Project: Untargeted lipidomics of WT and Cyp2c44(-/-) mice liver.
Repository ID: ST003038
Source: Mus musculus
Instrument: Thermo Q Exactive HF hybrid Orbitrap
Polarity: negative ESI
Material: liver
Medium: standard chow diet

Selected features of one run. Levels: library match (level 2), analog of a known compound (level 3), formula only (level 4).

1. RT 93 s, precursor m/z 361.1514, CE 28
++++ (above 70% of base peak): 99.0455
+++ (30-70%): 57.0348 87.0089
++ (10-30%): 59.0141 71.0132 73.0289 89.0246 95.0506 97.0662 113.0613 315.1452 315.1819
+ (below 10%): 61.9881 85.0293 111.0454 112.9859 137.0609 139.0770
Tentative composition C16H25O9-.
Peak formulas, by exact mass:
  315.1452: C15H23O7- (loss of CH2O2)
  139.0770: C8H11O2-
  137.0609: C8H9O2-
  113.0613: C6H9O2-
  111.0454: C6H7O2-
  99.0455: C5H7O2-
  97.0662: C6H9O-
  95.0506: C6H7O-
  89.0246: C3H5O3-
  87.0089: C3H3O3-
  85.0293: C4H5O2-
  73.0289: C3H5O2-
  71.0132: C3H3O2-
  59.0141: C2H3O2-
  57.0348: C3H5O-

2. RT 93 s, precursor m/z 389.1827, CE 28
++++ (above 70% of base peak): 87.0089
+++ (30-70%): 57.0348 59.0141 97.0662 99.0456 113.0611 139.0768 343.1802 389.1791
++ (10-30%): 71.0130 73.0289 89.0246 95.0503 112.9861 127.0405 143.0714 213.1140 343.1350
Composition C18H29O9-; not identified further.
Peak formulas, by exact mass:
  389.1791: C18H29O9- precursor
  213.1140: C11H17O4-
  143.0714: C7H11O3-
  139.0768: C8H11O2-
  127.0405: C6H7O3-
  113.0611: C6H9O2-
  99.0456: C5H7O2-
  97.0662: C6H9O-
  95.0503: C6H7O-
  89.0246: C3H5O3-
  87.0089: C3H3O3-
  73.0289: C3H5O2-
  71.0130: C3H3O2-
  59.0141: C2H3O2-
  57.0348: C3H5O-

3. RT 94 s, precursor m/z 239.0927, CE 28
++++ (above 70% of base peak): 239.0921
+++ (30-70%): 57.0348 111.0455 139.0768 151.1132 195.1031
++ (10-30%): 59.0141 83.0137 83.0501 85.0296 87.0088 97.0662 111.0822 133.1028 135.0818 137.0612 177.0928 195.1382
Composition C12H15O5-; not identified further.
Peak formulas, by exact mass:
  239.0921: C12H15O5- precursor
  195.1031: C11H15O3- (loss of CO2)
  177.0928: C11H13O2- (loss of CH2O3)
  151.1132: C10H15O- (loss of C2O4)
  139.0768: C8H11O2-
  137.0612: C8H9O2-
  135.0818: C9H11O-
  133.1028: C10H13-
  111.0822: C7H11O-
  111.0455: C6H7O2-
  97.0662: C6H9O-
  87.0088: C3H3O3-
  85.0296: C4H5O2-
  83.0501: C5H7O-
  83.0137: C4H3O2-
  59.0141: C2H3O2-
  57.0348: C3H5O-

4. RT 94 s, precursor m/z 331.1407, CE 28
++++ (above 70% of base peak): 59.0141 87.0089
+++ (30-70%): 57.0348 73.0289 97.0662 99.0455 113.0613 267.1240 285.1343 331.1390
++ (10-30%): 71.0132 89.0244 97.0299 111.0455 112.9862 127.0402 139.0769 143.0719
Composition C15H23O8-; not identified further.
Peak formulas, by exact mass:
  331.1390: C15H23O8- precursor
  285.1343: C14H21O6- (loss of CH2O2)
  267.1240: C14H19O5- (loss of CH2O2 + H2O)
  143.0719: C7H11O3-
  139.0769: C8H11O2-
  127.0402: C6H7O3-
  113.0613: C6H9O2-
  111.0455: C6H7O2-
  99.0455: C5H7O2-
  97.0662: C6H9O-
  97.0299: C5H5O2-
  89.0244: C3H5O3-
  87.0089: C3H3O3-
  73.0289: C3H5O2-
  71.0132: C3H3O2-
  59.0141: C2H3O2-
  57.0348: C3H5O-

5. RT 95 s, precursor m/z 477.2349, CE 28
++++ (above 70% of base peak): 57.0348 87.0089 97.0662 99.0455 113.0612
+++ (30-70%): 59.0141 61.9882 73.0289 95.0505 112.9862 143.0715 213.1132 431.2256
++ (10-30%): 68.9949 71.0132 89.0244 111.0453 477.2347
Composition C22H37O11-; not identified further.
Peak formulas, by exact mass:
  477.2347: C22H37O11- precursor
  213.1132: C11H17O4-
  143.0715: C7H11O3-
  113.0612: C6H9O2-
  111.0453: C6H7O2-
  99.0455: C5H7O2-
  97.0662: C6H9O-
  95.0505: C6H7O-
  89.0244: C3H5O3-
  87.0089: C3H3O3-
  73.0289: C3H5O2-
  71.0132: C3H3O2-
  59.0141: C2H3O2-
  57.0348: C3H5O-

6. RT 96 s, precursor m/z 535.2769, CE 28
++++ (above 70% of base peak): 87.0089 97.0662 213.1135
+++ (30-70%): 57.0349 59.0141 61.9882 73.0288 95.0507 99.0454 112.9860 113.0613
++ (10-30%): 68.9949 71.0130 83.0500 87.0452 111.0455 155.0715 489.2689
Composition C25H43O12-; not identified further.
Peak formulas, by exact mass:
  213.1135: C11H17O4-
  155.0715: C8H11O3-
  113.0613: C6H9O2-
  111.0455: C6H7O2-
  99.0454: C5H7O2-
  97.0662: C6H9O-
  95.0507: C6H7O-
  87.0452: C4H7O2-
  87.0089: C3H3O3-
  83.0500: C5H7O-
  73.0288: C3H5O2-
  71.0130: C3H3O2-
  59.0141: C2H3O2-
  57.0349: C3H5O-

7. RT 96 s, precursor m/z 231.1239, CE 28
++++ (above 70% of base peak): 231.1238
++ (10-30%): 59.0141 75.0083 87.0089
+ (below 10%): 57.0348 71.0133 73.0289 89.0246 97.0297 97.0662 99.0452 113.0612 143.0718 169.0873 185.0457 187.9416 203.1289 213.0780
Composition C11H19O5-; not identified further.
Peak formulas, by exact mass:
  231.1238: C11H19O5- precursor
  203.1289: C10H19O4- (loss of CO)
  169.0873: C9H13O3- (loss of C2H6O2)
  143.0718: C7H11O3- (loss of C4H8O2)
  113.0612: C6H9O2-
  99.0452: C5H7O2-
  97.0662: C6H9O-
  97.0297: C5H5O2-
  89.0246: C3H5O3-
  87.0089: C3H3O3-
  75.0083: C2H3O3-
  73.0289: C3H5O2-
  71.0133: C3H3O2-
  59.0141: C2H3O2-
  57.0348: C3H5O-

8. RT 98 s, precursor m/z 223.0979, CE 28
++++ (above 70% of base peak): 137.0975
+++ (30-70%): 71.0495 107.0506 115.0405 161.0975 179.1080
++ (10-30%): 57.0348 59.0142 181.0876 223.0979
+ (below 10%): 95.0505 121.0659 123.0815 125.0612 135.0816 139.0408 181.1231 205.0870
C12H15O4-; most likely C12H16O4 as [M-H]-. No structure assigned.
Peak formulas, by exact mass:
  223.0979: C12H15O4- precursor
  205.0870: C12H13O3- (loss of H2O)
  181.0876: C10H13O3- (loss of C2H2O)
  179.1080: C11H15O2- (loss of CO2)
  161.0975: C11H13O- (loss of CH2O3)
  139.0408: C7H7O3- (loss of C5H8O)
  137.0975: C9H13O- (loss of C3H2O3)
  135.0816: C9H11O- (loss of C3H4O3)
  125.0612: C7H9O2- (loss of C5H6O2)
  123.0815: C8H11O-
  121.0659: C8H9O-
  115.0405: C5H7O3-
  107.0506: C7H7O-
  95.0505: C6H7O-
  71.0495: C4H7O-
  59.0142: C2H3O2-
  57.0348: C3H5O-

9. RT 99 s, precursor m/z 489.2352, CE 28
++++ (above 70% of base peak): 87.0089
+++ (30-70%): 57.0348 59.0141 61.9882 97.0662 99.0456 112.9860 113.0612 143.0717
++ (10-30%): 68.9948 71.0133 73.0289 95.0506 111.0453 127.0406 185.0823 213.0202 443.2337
Composition C23H37O11-; not identified further.
Peak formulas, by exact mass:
  185.0823: C9H13O4-
  143.0717: C7H11O3-
  127.0406: C6H7O3-
  113.0612: C6H9O2-
  111.0453: C6H7O2-
  99.0456: C5H7O2-
  97.0662: C6H9O-
  95.0506: C6H7O-
  87.0089: C3H3O3-
  73.0289: C3H5O2-
  71.0133: C3H3O2-
  59.0141: C2H3O2-
  57.0348: C3H5O-

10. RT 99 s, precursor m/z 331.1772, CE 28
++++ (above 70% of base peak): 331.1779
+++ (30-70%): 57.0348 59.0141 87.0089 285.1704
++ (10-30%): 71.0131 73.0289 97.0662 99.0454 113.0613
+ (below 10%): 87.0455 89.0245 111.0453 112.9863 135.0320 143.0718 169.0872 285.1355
Tentative composition C16H27O7-.
Peak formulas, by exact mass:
  331.1779: C16H27O7- precursor
  285.1704: C15H25O5- (loss of CH2O2)
  285.1355: C14H21O6- (loss of C2H6O)
  169.0872: C9H13O3-
  143.0718: C7H11O3-
  113.0613: C6H9O2-
  111.0453: C6H7O2-
  99.0454: C5H7O2-
  97.0662: C6H9O-
  89.0245: C3H5O3-
  87.0455: C4H7O2-
  87.0089: C3H3O3-
  73.0289: C3H5O2-
  71.0131: C3H3O2-
  59.0141: C2H3O2-
  57.0348: C3H5O-

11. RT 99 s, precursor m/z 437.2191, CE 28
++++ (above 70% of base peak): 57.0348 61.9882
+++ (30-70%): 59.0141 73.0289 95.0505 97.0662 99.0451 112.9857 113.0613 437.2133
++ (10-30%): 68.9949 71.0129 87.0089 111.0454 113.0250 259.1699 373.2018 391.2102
Composition C23H33O8-; not identified further.
Peak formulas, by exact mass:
  373.2018: C22H29O5- (loss of CH2O2 + H2O)
  259.1699: C17H23O2-
  113.0613: C6H9O2-
  113.0250: C5H5O3-
  111.0454: C6H7O2-
  99.0451: C5H7O2-
  97.0662: C6H9O-
  95.0505: C6H7O-
  87.0089: C3H3O3-
  73.0289: C3H5O2-
  59.0141: C2H3O2-
  57.0348: C3H5O-

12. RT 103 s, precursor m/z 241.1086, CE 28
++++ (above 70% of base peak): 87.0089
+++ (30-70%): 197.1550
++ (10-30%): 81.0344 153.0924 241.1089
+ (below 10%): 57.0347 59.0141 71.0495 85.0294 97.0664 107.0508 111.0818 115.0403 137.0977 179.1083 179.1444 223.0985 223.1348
Composition C12H17O5-; not identified further.
Peak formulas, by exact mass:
  241.1089: C12H17O5- precursor
  223.0985: C12H15O4- (loss of H2O)
  179.1083: C11H15O2- (loss of CH2O3)
  153.0924: C9H13O2- (loss of C3H4O3)
  137.0977: C9H13O-
  115.0403: C5H7O3-
  111.0818: C7H11O-
  97.0664: C6H9O-
  87.0089: C3H3O3-
  81.0344: C5H5O-
  71.0495: C4H7O-

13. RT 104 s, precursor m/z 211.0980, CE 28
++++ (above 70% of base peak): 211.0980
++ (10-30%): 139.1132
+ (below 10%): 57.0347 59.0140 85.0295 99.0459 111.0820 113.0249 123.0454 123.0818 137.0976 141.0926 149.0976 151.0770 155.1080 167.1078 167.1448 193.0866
Composition C11H15O4-; not identified further.
Peak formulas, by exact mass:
  211.0980: C11H15O4- precursor
  193.0866: C11H13O3- (loss of H2O)
  167.1078: C10H15O2- (loss of CO2)
  155.1080: C9H15O2- (loss of C2O2)
  151.0770: C9H11O2- (loss of C2H4O2)
  149.0976: C10H13O- (loss of CH2O3)
  141.0926: C8H13O2- (loss of C3H2O2)
  139.1132: C9H15O- (loss of C2O3)
  137.0976: C9H13O- (loss of C2H2O3)
  123.0818: C8H11O- (loss of C3H4O3)
  123.0454: C7H7O2- (loss of C4H8O2)
  113.0249: C5H5O3- (loss of C6H10O)
  111.0820: C7H11O-
  99.0459: C5H7O2-
  85.0295: C4H5O2-
  59.0140: C2H3O2-
  57.0347: C3H5O-

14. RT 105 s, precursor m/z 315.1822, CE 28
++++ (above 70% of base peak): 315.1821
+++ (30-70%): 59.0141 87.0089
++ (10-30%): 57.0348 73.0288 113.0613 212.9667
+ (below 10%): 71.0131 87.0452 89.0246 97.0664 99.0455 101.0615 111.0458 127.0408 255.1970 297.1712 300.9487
Composition C16H27O6-; not identified further.
Peak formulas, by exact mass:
  315.1821: C16H27O6- precursor
  297.1712: C16H25O5- (loss of H2O)
  127.0408: C6H7O3-
  113.0613: C6H9O2-
  111.0458: C6H7O2-
  101.0615: C5H9O2-
  99.0455: C5H7O2-
  97.0664: C6H9O-
  89.0246: C3H5O3-
  87.0452: C4H7O2-
  87.0089: C3H3O3-
  73.0288: C3H5O2-
  71.0131: C3H3O2-
  59.0141: C2H3O2-
  57.0348: C3H5O-

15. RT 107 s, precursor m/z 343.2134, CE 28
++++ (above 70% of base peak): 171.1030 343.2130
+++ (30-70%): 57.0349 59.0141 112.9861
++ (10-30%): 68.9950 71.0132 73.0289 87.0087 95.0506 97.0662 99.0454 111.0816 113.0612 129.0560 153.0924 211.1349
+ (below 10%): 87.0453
Composition C18H31O6-; not identified further.
Peak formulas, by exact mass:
  343.2130: C18H31O6- precursor
  211.1349: C12H19O3-
  171.1030: C9H15O3-
  153.0924: C9H13O2-
  129.0560: C6H9O3-
  113.0612: C6H9O2-
  111.0816: C7H11O-
  99.0454: C5H7O2-
  97.0662: C6H9O-
  95.0506: C6H7O-
  87.0453: C4H7O2-
  87.0087: C3H3O3-
  73.0289: C3H5O2-
  71.0132: C3H3O2-
  59.0141: C2H3O2-
  57.0349: C3H5O-

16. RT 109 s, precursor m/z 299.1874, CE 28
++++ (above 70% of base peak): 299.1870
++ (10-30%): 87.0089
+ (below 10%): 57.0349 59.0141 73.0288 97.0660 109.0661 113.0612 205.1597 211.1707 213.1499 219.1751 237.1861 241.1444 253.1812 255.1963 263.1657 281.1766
Composition C16H27O5-; not identified further.
Peak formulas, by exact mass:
  299.1870: C16H27O5- precursor
  281.1766: C16H25O4- (loss of H2O)
  263.1657: C16H23O3- (loss of 2 H2O)
  255.1963: C15H27O3- (loss of CO2)
  253.1812: C15H25O3- (loss of CH2O2)
  241.1444: C13H21O4- (loss of C3H6O)
  237.1861: C15H25O2- (loss of CH2O3)
  219.1751: C15H23O- (loss of CH4O4)
  213.1499: C12H21O3- (loss of C4H6O2)
  211.1707: C13H23O2- (loss of C3H4O3)
  205.1597: C14H21O- (loss of C2H6O4)
  113.0612: C6H9O2-
  109.0661: C7H9O-
  97.0660: C6H9O-
  87.0089: C3H3O3-
  73.0288: C3H5O2-
  59.0141: C2H3O2-
  57.0349: C3H5O-

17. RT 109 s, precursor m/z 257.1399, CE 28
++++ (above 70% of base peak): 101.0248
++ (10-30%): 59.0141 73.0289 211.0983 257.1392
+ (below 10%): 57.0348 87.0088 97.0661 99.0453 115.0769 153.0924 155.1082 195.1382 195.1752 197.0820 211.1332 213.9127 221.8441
Composition C13H21O5-; not identified further.
Peak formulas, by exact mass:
  257.1392: C13H21O5- precursor
  211.0983: C11H15O4- (loss of C2H6O)
  155.1082: C9H15O2-
  153.0924: C9H13O2-
  115.0769: C6H11O2-
  101.0248: C4H5O3-
  87.0088: C3H3O3-
  73.0289: C3H5O2-
  59.0141: C2H3O2-
  57.0348: C3H5O-

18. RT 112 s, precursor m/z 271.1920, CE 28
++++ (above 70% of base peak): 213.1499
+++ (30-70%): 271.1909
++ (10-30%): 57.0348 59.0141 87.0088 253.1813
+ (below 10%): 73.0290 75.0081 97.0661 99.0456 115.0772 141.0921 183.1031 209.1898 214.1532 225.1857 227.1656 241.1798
Composition C15H27O4-; not identified further.
Peak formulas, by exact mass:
  271.1909: C15H27O4- precursor
  253.1813: C15H25O3- (loss of H2O)
  227.1656: C13H23O3- (loss of C2H4O)
  225.1857: C14H25O2- (loss of CH2O2)
  213.1499: C12H21O3- (loss of C3H6O)
  87.0088: C3H3O3-
  73.0290: C3H5O2-
  59.0141: C2H3O2-
  57.0348: C3H5O-

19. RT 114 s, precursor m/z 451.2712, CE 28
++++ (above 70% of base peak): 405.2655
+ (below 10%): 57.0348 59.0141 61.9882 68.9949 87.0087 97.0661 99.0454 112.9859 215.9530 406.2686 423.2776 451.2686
Composition C25H39O7-; not identified further. Class: Steroids and steroid derivatives.
Peak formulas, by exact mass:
  451.2686: C25H39O7- precursor
  423.2776: C24H39O6- (loss of CO)
  405.2655: C24H37O5- (loss of CH2O2)

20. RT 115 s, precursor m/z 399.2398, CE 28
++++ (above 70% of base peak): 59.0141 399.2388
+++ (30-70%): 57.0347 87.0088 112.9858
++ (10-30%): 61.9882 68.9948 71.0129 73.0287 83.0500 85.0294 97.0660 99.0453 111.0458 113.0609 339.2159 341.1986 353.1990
Composition C21H35O7-; not identified further. Another ion of the same compound would help confirm this.
Peak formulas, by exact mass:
  399.2388: C21H35O7- precursor
  341.1986: C18H29O6- (loss of C3H6O)
  113.0609: C6H9O2-
  111.0458: C6H7O2-
  99.0453: C5H7O2-
  97.0660: C6H9O-
  87.0088: C3H3O3-
  85.0294: C4H5O2-
  83.0500: C5H7O-
  73.0287: C3H5O2-
  59.0141: C2H3O2-
  57.0347: C3H5O-

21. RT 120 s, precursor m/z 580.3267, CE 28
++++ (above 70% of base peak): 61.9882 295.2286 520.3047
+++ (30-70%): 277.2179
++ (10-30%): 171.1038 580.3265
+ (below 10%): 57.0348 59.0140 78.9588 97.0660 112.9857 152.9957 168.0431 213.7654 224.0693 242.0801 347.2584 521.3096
Composition C27H51NO10P-; not identified further. Class: Glycerophospholipids.
Peak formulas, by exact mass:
  580.3265: C27H51NO10P- precursor
  520.3047: C25H47NO8P- (loss of C2H4O2)
  347.2584: C22H35O3-
  295.2286: C18H31O3-
  277.2179: C18H29O2-
  242.0801: C7H17NO6P-
  224.0693: C7H15NO5P-
  171.1038: C9H15O3-
  152.9957: C3H6O5P-
  97.0660: C6H9O-
  78.9588: O3P-
  59.0140: C2H3O2-
  57.0348: C3H5O-

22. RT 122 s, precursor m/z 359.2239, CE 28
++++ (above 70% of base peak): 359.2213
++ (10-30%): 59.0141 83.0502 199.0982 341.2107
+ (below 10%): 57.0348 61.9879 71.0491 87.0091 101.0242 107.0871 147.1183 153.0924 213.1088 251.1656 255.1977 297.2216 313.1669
Composition C22H31O4-; not identified further.
Peak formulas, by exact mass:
  359.2213: C22H31O4- precursor
  255.1977: C15H27O3-
  251.1656: C15H23O3-
  199.0982: C10H15O4-
  153.0924: C9H13O2-
  147.1183: C11H15-
  107.0871: C8H11-
  101.0242: C4H5O3-
  87.0091: C3H3O3-
  83.0502: C5H7O-
  59.0141: C2H3O2-
  57.0348: C3H5O-

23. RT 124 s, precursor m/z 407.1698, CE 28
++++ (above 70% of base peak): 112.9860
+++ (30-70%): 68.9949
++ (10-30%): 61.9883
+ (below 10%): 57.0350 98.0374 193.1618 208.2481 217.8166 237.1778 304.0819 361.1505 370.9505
Composition C19H26F3O6-; not identified further. Another ion of the same compound would help confirm this.
Peak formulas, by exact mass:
  112.9860: C2F3O2-
  68.9949: CF3-
  57.0350: C3H5O-

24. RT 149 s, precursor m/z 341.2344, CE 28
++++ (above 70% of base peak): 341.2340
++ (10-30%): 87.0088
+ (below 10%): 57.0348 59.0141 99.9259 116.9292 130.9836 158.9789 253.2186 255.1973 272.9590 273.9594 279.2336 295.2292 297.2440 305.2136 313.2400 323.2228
Tentative composition C19H33O5-.
Peak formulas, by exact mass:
  341.2340: C19H33O5- precursor
  323.2228: C19H31O4- (loss of H2O)
  313.2400: C18H33O4- (loss of CO)
  305.2136: C19H29O3- (loss of 2 H2O)
  297.2440: C18H33O3- (loss of CO2)
  295.2292: C18H31O3- (loss of CH2O2)
  279.2336: C18H31O2- (loss of CH2O3)
  255.1973: C15H27O3- (loss of C4H6O2)
  253.2186: C16H29O2- (loss of C3H4O3)
  87.0088: C3H3O3-
  59.0141: C2H3O2-
  57.0348: C3H5O-

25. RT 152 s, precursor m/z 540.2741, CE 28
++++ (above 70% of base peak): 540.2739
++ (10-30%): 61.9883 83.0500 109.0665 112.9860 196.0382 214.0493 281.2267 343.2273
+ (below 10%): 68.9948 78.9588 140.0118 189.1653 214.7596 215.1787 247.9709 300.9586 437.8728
Composition C27H43NO8P-; not identified further. Class: Glycerophospholipids.
Peak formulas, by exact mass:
  540.2739: C27H43NO8P- precursor
  281.2267: C14H34O3P-
  214.0493: C5H13NO6P-
  196.0382: C5H11NO5P-
  189.1653: C14H21-
  140.0118: C2H7NO4P-
  109.0665: C7H9O-
  83.0500: C5H7O-
  78.9588: O3P-

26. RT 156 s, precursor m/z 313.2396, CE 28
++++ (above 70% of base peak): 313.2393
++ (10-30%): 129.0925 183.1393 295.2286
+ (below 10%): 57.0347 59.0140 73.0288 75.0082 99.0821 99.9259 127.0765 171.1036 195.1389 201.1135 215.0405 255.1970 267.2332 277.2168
Tentative: FA 18:1;O2 (C18H34O4, [M-H]-). Class: fatty acid.
Peak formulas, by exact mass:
  313.2393: C18H33O4- precursor
  295.2286: C18H31O3- (loss of H2O)
  277.2168: C18H29O2- (loss of 2 H2O)
  195.1389: C12H19O2-
  183.1393: C11H19O2-
  129.0925: C7H13O2-
  127.0765: C7H11O2-
  99.0821: C6H11O-

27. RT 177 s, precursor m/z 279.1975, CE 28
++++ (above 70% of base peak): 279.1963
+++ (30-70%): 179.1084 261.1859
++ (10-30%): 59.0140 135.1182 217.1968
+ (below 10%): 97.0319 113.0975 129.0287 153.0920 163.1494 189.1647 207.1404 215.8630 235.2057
FA 17:3;O, C17H28O3, [M-H]- (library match). Only the carbons, unsaturation and extra oxygens of the chain are known. Class: fatty acid.
Peak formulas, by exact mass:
  279.1963: C17H27O3- precursor
  261.1859: C17H25O2- (loss of H2O)
  217.1968: C16H25- (loss of CH2O3)
  189.1647: C14H21- (loss of C3H6O3)
  179.1084: C11H15O2-
  163.1494: C12H19-
  135.1182: C10H15-
  113.0975: C7H13O-
  59.0140: C2H3O2-

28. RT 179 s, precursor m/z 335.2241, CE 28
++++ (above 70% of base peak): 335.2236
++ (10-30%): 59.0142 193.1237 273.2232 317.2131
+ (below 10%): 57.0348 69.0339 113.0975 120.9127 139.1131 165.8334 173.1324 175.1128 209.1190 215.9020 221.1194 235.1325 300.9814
Composition C20H31O4-; not identified further.
Peak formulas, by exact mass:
  335.2236: C20H31O4- precursor
  317.2131: C20H29O3- (loss of H2O)
  273.2232: C19H29O- (loss of CH2O3)
  221.1194: C13H17O3-
  209.1190: C12H17O3-
  193.1237: C12H17O2-
  175.1128: C12H15O-
  139.1131: C9H15O-
  113.0975: C7H13O-
  69.0339: C4H5O-
  59.0142: C2H3O2-
  57.0348: C3H5O-

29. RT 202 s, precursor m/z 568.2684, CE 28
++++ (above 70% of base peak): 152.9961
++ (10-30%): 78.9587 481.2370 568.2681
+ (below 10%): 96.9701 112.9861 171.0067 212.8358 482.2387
Composition C28H43NO9P-; not identified further. Class: Glycerophospholipids.
Peak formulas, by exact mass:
  568.2681: C28H43NO9P- precursor
  481.2370: C25H38O7P- (loss of C3H5NO2)
  171.0067: C3H8O6P-
  152.9961: C3H6O5P-
  78.9587: O3P-
